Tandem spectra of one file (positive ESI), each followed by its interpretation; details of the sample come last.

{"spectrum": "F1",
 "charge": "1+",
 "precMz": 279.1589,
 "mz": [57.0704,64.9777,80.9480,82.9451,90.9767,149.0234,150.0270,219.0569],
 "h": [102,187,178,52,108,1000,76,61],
 "annotation": ["C4H9+","","","","","C8H5O3+","",""]}
ID: Ion C16H23O4+, likely [M+H]+ of C16H22O4; structure open. Likely class: Benzene and substituted derivatives. Retention 355 s.
Structure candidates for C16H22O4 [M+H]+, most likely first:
- Dibutyl phthalate, CCCCOC(=O)c1ccccc1C(=O)OCCCC (0.28)
- O=C1CCC2(CC1)OOC1(O2)C2CC3CC(C2)CC1C3 (0.07)
- Diisobutyl phthalate, CC(C)COC(=O)c1ccccc1C(=O)OCC(C)C (0.06)
- not listed (0.59)

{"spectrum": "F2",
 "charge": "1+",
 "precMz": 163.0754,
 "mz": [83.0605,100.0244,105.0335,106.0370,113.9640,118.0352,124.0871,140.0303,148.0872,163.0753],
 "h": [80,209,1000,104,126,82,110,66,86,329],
 "annotation": ["","","C7H5O+ loss of C3H6O","","","","","","","C10H11O2+ precursor"]}
ID: The ion is C10H11O2+. Retention 336 s.
Structure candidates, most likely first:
- Benzoylacetone, CC(=O)CC(=O)c1ccccc1 as [M+H]+ (0.41)
- Allyl benzoate, C=CCOC(=O)c1ccccc1 as [M+H]+ (0.06)
- 3-hydroxypropyl benzoate, O=C(OCCCO)c1ccccc1 as [M+H-H2O]+ (0.03)
- not listed (0.50)

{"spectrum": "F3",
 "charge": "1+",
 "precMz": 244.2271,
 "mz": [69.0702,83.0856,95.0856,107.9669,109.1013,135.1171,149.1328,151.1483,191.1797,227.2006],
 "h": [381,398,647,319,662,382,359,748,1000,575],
 "annotation": ["C5H9+","C6H11+","C7H11+","","C8H13+","","C11H17+ loss of C3H13NO2","C11H19+ loss of C3H11NO2","C14H23+ loss of 2 H2O + NH3","C14H27O2+ loss of NH3"]}
ID: The ion is C14H30NO2+. Retention 290 s.

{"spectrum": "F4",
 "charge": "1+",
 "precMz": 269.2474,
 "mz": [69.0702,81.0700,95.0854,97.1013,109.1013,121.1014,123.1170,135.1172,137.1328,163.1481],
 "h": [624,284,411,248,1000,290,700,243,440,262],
 "annotation": ["C5H9+","C6H9+","C7H11+","C7H13+","C8H13+","C9H13+","C9H15+","C10H15+","C10H17+",""]}
ID: Ion C17H33O2+, likely [M+H]+ of C17H32O2; structure open. Retention 340 s.
Structure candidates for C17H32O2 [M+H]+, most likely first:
- CC(O)CC1C(C)(O)CCC2C(C)(C)CCCC21C (0.16)
- not listed (0.84)

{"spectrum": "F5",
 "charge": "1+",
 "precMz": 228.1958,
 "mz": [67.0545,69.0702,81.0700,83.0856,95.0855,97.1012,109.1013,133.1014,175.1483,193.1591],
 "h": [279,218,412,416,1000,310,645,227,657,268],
 "annotation": ["C5H7+","C5H9+","C6H9+","C6H11+","C7H11+","C7H13+","C8H13+","C10H13+ loss of C3H13NO2","C13H19+ loss of 2 H2O + NH3","C13H21O+ loss of H2O + NH3"]}
ID: The ion is C13H26NO2+. Likely class: Fatty Acyls. Retention 251 s.

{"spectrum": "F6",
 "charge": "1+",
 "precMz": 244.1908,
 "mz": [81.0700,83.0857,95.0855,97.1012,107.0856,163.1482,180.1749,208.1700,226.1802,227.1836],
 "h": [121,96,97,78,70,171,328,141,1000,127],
 "annotation": ["C6H9+","C6H11+","C7H11+","C7H13+","C8H11+","C12H19+ loss of CH7NO3","C12H22N+ loss of CH2O2 + H2O","C13H22NO+ loss of 2 H2O","C13H24NO2+ loss of H2O",""]}
ID: Ion C13H26NO3+, likely [M+H]+ of C13H25NO3; structure open. Likely class: Fatty Acyls. Retention 227 s.
Structure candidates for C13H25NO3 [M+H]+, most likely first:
- 13-amino-13-oxotridecanoic acid, NC(=O)CCCCCCCCCCCC(=O)O (in silico) (0.21)
- not listed (0.79)

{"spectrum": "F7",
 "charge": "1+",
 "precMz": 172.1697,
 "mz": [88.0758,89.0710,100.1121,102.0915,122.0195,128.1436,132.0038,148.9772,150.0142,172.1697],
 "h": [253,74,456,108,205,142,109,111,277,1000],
 "annotation": ["C4H10NO+ loss of C6H12","","C6H14N+ loss of C4H8O","C5H12NO+ loss of C5H10","","C8H18N+ loss of C2H4O","","","","C10H22NO+ precursor"]}
ID: Ion C10H22NO+, likely [M+H]+ of C10H21NO; structure open. Retention 266 s.
Structure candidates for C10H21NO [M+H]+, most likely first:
- N,N-Dimethyloctanamide, CCCCCCCC(=O)N(C)C (0.08)
- N-pentylpentanamide, CCCCCNC(=O)CCCC (0.05)
- Decanamide, CCCCCCCCCC(N)=O (0.05)
- not listed (0.82)

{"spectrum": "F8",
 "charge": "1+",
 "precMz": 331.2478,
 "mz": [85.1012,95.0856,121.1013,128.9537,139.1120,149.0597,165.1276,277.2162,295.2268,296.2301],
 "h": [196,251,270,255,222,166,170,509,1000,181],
 "annotation": ["C6H13+","C7H11+","C9H13+","","C9H15O+","C9H9O2+","C11H17O+","C18H29O2+ loss of 3 H2O","C18H31O3+ loss of 2 H2O",""]}
ID: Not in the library, but it fragments like FA 18:1;O2 offset by +15.9949 = +O. (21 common, 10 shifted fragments) Likely C18H34O5, observed as [M+H]+. Treat the relationship as a lead only. Retention 245 s.

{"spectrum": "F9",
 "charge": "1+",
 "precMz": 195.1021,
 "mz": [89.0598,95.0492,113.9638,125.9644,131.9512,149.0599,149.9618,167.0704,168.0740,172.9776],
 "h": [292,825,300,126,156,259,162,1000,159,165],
 "annotation": ["","C6H7O+","","","","C9H9O2+ loss of C2H6O","","C9H11O3+ loss of C2H4","",""]}
ID: Ion C11H15O3+, likely [M+H]+ of C11H14O3; structure open. Retention 292 s.
Structure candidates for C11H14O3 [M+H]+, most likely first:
- Ethyl 4-ethoxybenzoate, CCOC(=O)c1ccc(OCC)cc1 (0.46)
- not listed (0.54)

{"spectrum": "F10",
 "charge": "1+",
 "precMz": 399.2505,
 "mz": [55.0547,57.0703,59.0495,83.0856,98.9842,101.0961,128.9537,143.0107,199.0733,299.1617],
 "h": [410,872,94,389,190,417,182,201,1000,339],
 "annotation": ["C4H7+","C4H9+","C3H7O+","C6H11+","H4O4P+","C6H13O+","","C2H8O5P+","C6H16O5P+","C12H28O6P+"]}
ID: The ion is C18H40O7P+. Likely class: Organic phosphoric acids and derivatives. Retention 336 s.

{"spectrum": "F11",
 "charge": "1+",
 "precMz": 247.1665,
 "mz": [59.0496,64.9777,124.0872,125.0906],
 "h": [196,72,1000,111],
 "annotation": ["","","C6H10N3+",""]}
ID: The ion is C12H19N6+. Retention 247 s.

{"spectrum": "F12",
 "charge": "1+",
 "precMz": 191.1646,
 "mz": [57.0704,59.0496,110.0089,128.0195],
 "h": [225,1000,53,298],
 "annotation": ["C4H9+","C3H7O+","",""]}
ID: Ion C10H23O3+, likely [M+H]+ of C10H22O3; structure open. Likely class: Organooxygen compounds. Retention 218 s.
Structure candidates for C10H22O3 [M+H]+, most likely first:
- 1-(1-butoxypropan-2-yloxy)propan-2-ol, CCCCOCC(C)OCC(C)O (0.27)
- 2-(2-butoxypropoxy)propan-1-ol, CCCCOC(C)COC(C)CO (0.05)
- 3-(3-butoxypropoxy)propan-1-ol, CCCCOCCCOCCCO (in silico) (0.03)
- 1-(2-butoxypropoxy)propan-2-ol, CCCCOC(C)COCC(C)O (0.03)
- not listed (0.62)

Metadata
Run details: a blank or control run
